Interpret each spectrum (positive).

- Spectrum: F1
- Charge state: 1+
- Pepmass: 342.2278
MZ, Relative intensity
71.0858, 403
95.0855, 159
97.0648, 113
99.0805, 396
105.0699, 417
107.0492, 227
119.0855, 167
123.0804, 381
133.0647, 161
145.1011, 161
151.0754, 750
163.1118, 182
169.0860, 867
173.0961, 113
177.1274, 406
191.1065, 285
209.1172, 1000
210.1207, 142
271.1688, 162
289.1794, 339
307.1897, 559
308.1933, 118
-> C18H32NO5+; most likely C18H28O5 as [M+NH4]+. No structure assigned. RT 3.9 min.
Peak formulas, by exact mass: 71.0858 = C5H11+; 95.0855 = C7H11+; 97.0648 = C6H9O+; 99.0805 = C6H11O+; 105.0699 = C8H9+; 107.0492 = C7H7O+; 119.0855 = C9H11+; 123.0804 = C8H11O+; 133.0647 = C9H9O+; 145.1011 = C11H13+; 151.0754 = C9H11O2+; 163.1118 = C11H15O+; 169.0860 = C9H13O3+; 173.0961 = C12H13O+; 177.1274 = C12H17O+; 209.1172 = C12H17O3+; 271.1688 = C18H23O2+; 289.1794 = C18H25O3+; 307.1897 = C18H27O4+

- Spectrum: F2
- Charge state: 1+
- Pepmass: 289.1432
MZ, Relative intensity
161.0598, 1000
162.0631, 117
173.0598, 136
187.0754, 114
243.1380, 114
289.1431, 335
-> Composition C17H21O4+; not identified further. RT 3.8 min.
Peak formulas, by exact mass: 161.0598 = C10H9O2+; 173.0598 = C11H9O2+; 187.0754 = C12H11O2+; 243.1380 = C16H19O2+; 289.1431 = C17H21O4+ (precursor)

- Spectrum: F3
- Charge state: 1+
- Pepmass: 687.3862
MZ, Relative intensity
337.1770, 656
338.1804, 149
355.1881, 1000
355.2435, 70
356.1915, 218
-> Composition C40H56NaO8+; not identified further. RT 4.0 min.
Peak formulas, by exact mass: 337.1770 = C20H26NaO3+; 355.1881 = C20H28NaO4+

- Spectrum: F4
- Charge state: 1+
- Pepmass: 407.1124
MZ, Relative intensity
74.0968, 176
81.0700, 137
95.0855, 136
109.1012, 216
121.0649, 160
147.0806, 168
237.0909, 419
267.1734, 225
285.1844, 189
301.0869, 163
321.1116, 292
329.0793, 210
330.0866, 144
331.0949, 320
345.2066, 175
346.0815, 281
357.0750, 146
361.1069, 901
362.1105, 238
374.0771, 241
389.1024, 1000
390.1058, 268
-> Composition C23H19O7+; not identified further. RT 3.9 min.
Peak formulas, by exact mass: 81.0700 = C6H9+; 95.0855 = C7H11+; 121.0649 = C8H9O+; 147.0806 = C10H11O+; 237.0909 = C16H13O2+; 301.0869 = C20H13O3+; 321.1116 = C20H17O4+; 329.0793 = C21H13O4+; 331.0949 = C21H15O4+; 357.0750 = C22H13O5+; 361.1069 = C22H17O5+; 374.0771 = C22H14O6+•; 389.1024 = C23H17O6+

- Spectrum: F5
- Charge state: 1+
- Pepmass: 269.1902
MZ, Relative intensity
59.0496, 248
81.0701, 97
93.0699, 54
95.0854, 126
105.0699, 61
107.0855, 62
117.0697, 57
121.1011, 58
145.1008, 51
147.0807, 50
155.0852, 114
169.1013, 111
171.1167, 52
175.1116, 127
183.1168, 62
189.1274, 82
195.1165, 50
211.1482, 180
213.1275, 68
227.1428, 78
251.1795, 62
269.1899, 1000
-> Composition C19H25O+; not identified further. RT 3.9 min.
Peak formulas, by exact mass: 59.0496 = C3H7O+; 81.0701 = C6H9+; 93.0699 = C7H9+; 95.0854 = C7H11+; 105.0699 = C8H9+; 107.0855 = C8H11+; 117.0697 = C9H9+; 121.1011 = C9H13+; 145.1008 = C11H13+; 147.0807 = C10H11O+; 155.0852 = C12H11+; 169.1013 = C13H13+; 171.1167 = C13H15+; 175.1116 = C12H15O+; 183.1168 = C14H15+; 189.1274 = C13H17O+; 195.1165 = C15H15+; 211.1482 = C16H19+; 213.1275 = C15H17O+; 227.1428 = C16H19O+; 251.1795 = C19H23+; 269.1899 = C19H25O+ (precursor)

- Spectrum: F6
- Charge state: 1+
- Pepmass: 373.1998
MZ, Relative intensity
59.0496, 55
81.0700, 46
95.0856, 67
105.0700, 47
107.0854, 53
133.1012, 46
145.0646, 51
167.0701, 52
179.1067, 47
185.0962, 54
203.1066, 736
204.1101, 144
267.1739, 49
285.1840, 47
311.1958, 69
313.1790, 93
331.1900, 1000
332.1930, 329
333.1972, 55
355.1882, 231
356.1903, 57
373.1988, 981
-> C20H30NaO5+; most likely C20H30O5 as [M+Na]+. No structure assigned. RT 4.0 min.
Peak formulas, by exact mass: 59.0496 = C3H7O+; 81.0700 = C6H9+; 95.0856 = C7H11+; 105.0700 = C8H9+; 107.0854 = C8H11+; 133.1012 = C10H13+; 145.0646 = C10H9O+; 167.0701 = C9H11O3+; 179.1067 = C11H15O2+; 185.0962 = C13H13O+; 203.1066 = C13H15O2+; 267.1739 = C19H23O+; 331.1900 = C20H27O4+; 355.1882 = C20H28NaO4+; 373.1988 = C20H30NaO5+ (precursor)

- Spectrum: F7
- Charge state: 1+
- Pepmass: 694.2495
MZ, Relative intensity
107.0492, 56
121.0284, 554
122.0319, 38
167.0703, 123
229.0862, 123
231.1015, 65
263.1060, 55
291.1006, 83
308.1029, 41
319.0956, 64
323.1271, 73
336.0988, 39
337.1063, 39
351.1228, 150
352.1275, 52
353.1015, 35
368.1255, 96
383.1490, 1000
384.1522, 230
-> C36H40NO13+; most likely C36H36O13 as [M+NH4]+. No structure assigned. RT 4.1 min.
Peak formulas, by exact mass: 107.0492 = C7H7O+; 121.0284 = C7H5O2+; 167.0703 = C9H11O3+; 229.0862 = C14H13O3+; 231.1015 = C14H15O3+; 263.1060 = C18H15O2+; 291.1006 = C19H15O3+; 319.0956 = C20H15O4+; 323.1271 = C20H19O4+; 351.1228 = C21H19O5+; 383.1490 = C22H23O6+

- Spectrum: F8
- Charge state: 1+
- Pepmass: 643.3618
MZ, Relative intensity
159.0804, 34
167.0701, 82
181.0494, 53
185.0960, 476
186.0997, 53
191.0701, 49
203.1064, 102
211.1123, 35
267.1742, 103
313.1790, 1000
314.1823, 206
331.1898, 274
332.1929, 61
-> Composition C40H51O7+; not identified further. This ion alone may not settle the call. RT 4.0 min.
Peak formulas, by exact mass: 167.0701 = C9H11O3+; 181.0494 = C9H9O4+; 185.0960 = C13H13O+; 191.0701 = C11H11O3+; 203.1064 = C13H15O2+; 267.1742 = C19H23O+; 313.1790 = C20H25O3+; 331.1898 = C20H27O4+

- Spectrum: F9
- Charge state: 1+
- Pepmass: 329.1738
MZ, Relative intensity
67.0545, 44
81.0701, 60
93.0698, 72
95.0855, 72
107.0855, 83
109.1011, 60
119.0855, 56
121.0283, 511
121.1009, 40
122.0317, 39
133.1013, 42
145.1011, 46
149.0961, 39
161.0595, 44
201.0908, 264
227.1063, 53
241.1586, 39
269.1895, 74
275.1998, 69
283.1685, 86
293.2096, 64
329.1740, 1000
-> Composition C20H25O4+; not identified further. RT 3.9 min.
Peak formulas, by exact mass: 67.0545 = C5H7+; 81.0701 = C6H9+; 93.0698 = C7H9+; 95.0855 = C7H11+; 107.0855 = C8H11+; 109.1011 = C8H13+; 119.0855 = C9H11+; 121.0283 = C7H5O2+; 121.1009 = C9H13+; 133.1013 = C10H13+; 145.1011 = C11H13+; 149.0961 = C10H13O+; 161.0595 = C10H9O2+; 201.0908 = C13H13O2+; 227.1063 = C15H15O2+; 241.1586 = C17H21O+; 283.1685 = C19H23O2+; 329.1740 = C20H25O4+ (precursor)

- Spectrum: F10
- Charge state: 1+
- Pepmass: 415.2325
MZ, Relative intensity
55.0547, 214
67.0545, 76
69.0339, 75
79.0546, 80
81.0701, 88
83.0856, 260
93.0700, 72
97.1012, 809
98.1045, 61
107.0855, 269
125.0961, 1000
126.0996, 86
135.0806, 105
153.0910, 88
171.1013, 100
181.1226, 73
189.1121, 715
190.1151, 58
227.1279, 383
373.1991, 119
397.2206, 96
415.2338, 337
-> Composition C21H35O8+; not identified further. RT 4.0 min.
Peak formulas, by exact mass: 55.0547 = C4H7+; 67.0545 = C5H7+; 69.0339 = C4H5O+; 79.0546 = C6H7+; 81.0701 = C6H9+; 83.0856 = C6H11+; 93.0700 = C7H9+; 97.1012 = C7H13+; 107.0855 = C8H11+; 125.0961 = C8H13O+; 135.0806 = C9H11O+; 153.0910 = C9H13O2+; 171.1013 = C9H15O3+; 181.1226 = C11H17O2+; 189.1121 = C9H17O4+; 227.1279 = C12H19O4+; 397.2206 = C21H33O7+; 415.2338 = C21H35O8+ (precursor)

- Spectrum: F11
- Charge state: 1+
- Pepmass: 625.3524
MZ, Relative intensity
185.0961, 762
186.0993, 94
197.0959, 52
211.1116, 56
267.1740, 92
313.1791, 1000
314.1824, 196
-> Composition C40H49O6+; not identified further. RT 4.0 min.
Peak formulas, by exact mass: 185.0961 = C13H13O+; 197.0959 = C14H13O+; 211.1116 = C15H15O+; 267.1740 = C19H23O+; 313.1791 = C20H25O3+

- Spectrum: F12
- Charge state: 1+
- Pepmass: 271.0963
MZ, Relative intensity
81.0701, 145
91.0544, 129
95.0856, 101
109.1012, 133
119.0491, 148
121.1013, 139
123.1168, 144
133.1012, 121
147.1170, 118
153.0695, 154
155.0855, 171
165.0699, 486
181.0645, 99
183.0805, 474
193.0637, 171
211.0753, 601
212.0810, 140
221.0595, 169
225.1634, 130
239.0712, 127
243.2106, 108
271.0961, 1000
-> Composition C16H15O4+; not identified further. RT 3.9 min.
Peak formulas, by exact mass: 81.0701 = C6H9+; 91.0544 = C7H7+; 119.0491 = C8H7O+; 153.0695 = C12H9+; 155.0855 = C12H11+; 165.0699 = C13H9+; 181.0645 = C13H9O+; 183.0805 = C13H11O+; 211.0753 = C14H11O2+; 221.0595 = C15H9O2+; 239.0712 = C15H11O3+; 271.0961 = C16H15O4+ (precursor)

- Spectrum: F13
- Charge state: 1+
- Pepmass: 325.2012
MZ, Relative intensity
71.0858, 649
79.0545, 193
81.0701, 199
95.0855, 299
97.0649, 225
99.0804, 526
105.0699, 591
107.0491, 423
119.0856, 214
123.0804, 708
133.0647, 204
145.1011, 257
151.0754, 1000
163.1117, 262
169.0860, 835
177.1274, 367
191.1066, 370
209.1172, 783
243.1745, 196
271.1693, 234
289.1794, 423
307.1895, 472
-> Composition C18H29O5+; not identified further. RT 3.9 min.
Peak formulas, by exact mass: 71.0858 = C5H11+; 79.0545 = C6H7+; 81.0701 = C6H9+; 95.0855 = C7H11+; 97.0649 = C6H9O+; 99.0804 = C6H11O+; 105.0699 = C8H9+; 107.0491 = C7H7O+; 119.0856 = C9H11+; 123.0804 = C8H11O+; 133.0647 = C9H9O+; 145.1011 = C11H13+; 151.0754 = C9H11O2+; 163.1117 = C11H15O+; 169.0860 = C9H13O3+; 177.1274 = C12H17O+; 191.1066 = C12H15O2+; 209.1172 = C12H17O3+; 243.1745 = C17H23O+; 271.1693 = C18H23O2+; 289.1794 = C18H25O3+; 307.1895 = C18H27O4+

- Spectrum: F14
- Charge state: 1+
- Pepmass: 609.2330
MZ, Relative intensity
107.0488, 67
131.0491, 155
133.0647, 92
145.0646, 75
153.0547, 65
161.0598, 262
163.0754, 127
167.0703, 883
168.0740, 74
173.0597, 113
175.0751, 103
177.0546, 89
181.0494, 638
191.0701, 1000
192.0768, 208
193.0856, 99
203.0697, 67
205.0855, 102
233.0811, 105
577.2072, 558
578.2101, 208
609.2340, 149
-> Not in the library, but it fragments like HDPP-syringaresinol (COc1cc(C(=O)C(CO)Oc2c(OC)cc(C3OCC4C(c5cc(OC)c(O)c(OC)c5)OCC34)cc2OC)cc(OC)c1O) offset by -34.0055 = -H2O2. Ion C33H37O11+, neutral C33H36O11. Treat the relationship as a lead only. RT 4.1 min.
Peak formulas, by exact mass: 107.0488 = C7H7O+; 131.0491 = C9H7O+; 133.0647 = C9H9O+; 145.0646 = C10H9O+; 153.0547 = C8H9O3+; 161.0598 = C10H9O2+; 163.0754 = C10H11O2+; 167.0703 = C9H11O3+; 173.0597 = C11H9O2+; 175.0751 = C11H11O2+; 181.0494 = C9H9O4+; 191.0701 = C11H11O3+; 193.0856 = C11H13O3+; 203.0697 = C12H11O3+; 205.0855 = C12H13O3+; 233.0811 = C13H13O4+; 609.2340 = C33H37O11+ (precursor)

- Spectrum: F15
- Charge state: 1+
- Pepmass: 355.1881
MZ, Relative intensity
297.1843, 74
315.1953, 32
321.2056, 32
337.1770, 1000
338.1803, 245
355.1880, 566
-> Composition C20H28NaO4+; not identified further. RT 4.0 min.
Peak formulas, by exact mass: 297.1843 = C20H25O2+; 337.1770 = C20H26NaO3+; 355.1880 = C20H28NaO4+ (precursor)

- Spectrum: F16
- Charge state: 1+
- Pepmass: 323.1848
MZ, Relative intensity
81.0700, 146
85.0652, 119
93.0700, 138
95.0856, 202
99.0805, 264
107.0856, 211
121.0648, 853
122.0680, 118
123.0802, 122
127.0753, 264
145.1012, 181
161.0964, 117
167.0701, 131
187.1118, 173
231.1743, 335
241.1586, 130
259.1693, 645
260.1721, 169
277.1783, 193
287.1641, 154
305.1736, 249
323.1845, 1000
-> Composition C18H27O5+; not identified further. RT 3.7 min.
Peak formulas, by exact mass: 81.0700 = C6H9+; 85.0652 = C5H9O+; 93.0700 = C7H9+; 95.0856 = C7H11+; 99.0805 = C6H11O+; 107.0856 = C8H11+; 121.0648 = C8H9O+; 123.0802 = C8H11O+; 127.0753 = C7H11O2+; 145.1012 = C11H13+; 161.0964 = C11H13O+; 167.0701 = C9H11O3+; 187.1118 = C13H15O+; 231.1743 = C16H23O+; 241.1586 = C17H21O+; 259.1693 = C17H23O2+; 277.1783 = C17H25O3+; 287.1641 = C18H23O3+; 305.1736 = C18H25O4+; 323.1845 = C18H27O5+ (precursor)

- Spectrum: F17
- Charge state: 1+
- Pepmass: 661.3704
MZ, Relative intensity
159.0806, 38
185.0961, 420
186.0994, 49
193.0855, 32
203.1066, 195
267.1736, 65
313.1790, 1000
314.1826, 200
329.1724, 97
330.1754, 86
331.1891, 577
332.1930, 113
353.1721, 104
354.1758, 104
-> Composition C40H53O8+; not identified further. RT 4.0 min.
Peak formulas, by exact mass: 185.0961 = C13H13O+; 203.1066 = C13H15O2+; 267.1736 = C19H23O+; 313.1790 = C20H25O3+; 331.1891 = C20H27O4+

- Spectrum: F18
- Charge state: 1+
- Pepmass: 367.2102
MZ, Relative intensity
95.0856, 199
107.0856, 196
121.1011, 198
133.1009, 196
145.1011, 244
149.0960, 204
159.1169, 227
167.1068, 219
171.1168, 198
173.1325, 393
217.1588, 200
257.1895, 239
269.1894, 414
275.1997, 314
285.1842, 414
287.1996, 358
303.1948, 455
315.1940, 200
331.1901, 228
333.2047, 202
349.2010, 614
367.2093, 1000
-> Composition C20H31O6+; not identified further. RT 4.0 min.
Peak formulas, by exact mass: 95.0856 = C7H11+; 107.0856 = C8H11+; 121.1011 = C9H13+; 133.1009 = C10H13+; 145.1011 = C11H13+; 149.0960 = C10H13O+; 159.1169 = C12H15+; 167.1068 = C10H15O2+; 171.1168 = C13H15+; 173.1325 = C13H17+; 217.1588 = C15H21O+; 257.1895 = C18H25O+; 269.1894 = C19H25O+; 275.1997 = C18H27O2+; 285.1842 = C19H25O2+; 287.1996 = C19H27O2+; 303.1948 = C19H27O3+; 331.1901 = C20H27O4+; 349.2010 = C20H29O5+; 367.2093 = C20H31O6+ (precursor)

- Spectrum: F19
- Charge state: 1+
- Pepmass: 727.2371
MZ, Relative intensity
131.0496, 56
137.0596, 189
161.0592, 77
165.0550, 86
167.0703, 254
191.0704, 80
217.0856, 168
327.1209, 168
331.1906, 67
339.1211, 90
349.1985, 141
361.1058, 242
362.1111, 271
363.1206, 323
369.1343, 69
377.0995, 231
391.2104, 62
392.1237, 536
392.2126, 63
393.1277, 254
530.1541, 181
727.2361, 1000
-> C38H40NaO13+; most likely C38H40O13 as [M+Na]+. No structure assigned. RT 4.0 min.
Peak formulas, by exact mass: 131.0496 = C9H7O+; 161.0592 = C10H9O2+; 165.0550 = C9H9O3+; 167.0703 = C9H11O3+; 191.0704 = C11H11O3+; 217.0856 = C13H13O3+; 331.1906 = C20H27O4+; 349.1985 = C18H30NaO5+; 362.1111 = C20H19NaO5+•; 363.1206 = C20H20NaO5+; 369.1343 = C21H21O6+; 377.0995 = C20H18NaO6+; 530.1541 = C28H27NaO9+•; 727.2361 = C38H40NaO13+ (precursor)

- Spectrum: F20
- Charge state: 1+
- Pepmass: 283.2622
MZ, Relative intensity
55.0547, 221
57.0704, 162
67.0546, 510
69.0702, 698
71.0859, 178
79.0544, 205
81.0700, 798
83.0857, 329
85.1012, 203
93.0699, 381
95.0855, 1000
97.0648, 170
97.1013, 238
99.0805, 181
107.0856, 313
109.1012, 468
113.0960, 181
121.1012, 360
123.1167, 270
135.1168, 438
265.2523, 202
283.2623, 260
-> Composition C18H35O2+; not identified further. RT 4.1 min.
Peak formulas, by exact mass: 55.0547 = C4H7+; 57.0704 = C4H9+; 67.0546 = C5H7+; 69.0702 = C5H9+; 71.0859 = C5H11+; 79.0544 = C6H7+; 81.0700 = C6H9+; 83.0857 = C6H11+; 85.1012 = C6H13+; 93.0699 = C7H9+; 95.0855 = C7H11+; 97.0648 = C6H9O+; 97.1013 = C7H13+; 99.0805 = C6H11O+; 107.0856 = C8H11+; 109.1012 = C8H13+; 113.0960 = C7H13O+; 121.1012 = C9H13+; 123.1167 = C9H15+; 135.1168 = C10H15+; 265.2523 = C18H33O+; 283.2623 = C18H35O2+ (precursor)

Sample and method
Organism: Mus musculus
Instrument: Q Exactive
Study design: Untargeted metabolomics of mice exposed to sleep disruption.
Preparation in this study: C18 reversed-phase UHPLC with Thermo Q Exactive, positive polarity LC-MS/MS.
Treatment: sleep disruption (group not specified)
Method: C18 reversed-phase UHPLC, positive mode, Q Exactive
Strain: C57BL/6N
Project: ONR MouseStudy
Tags: Sleep disruption
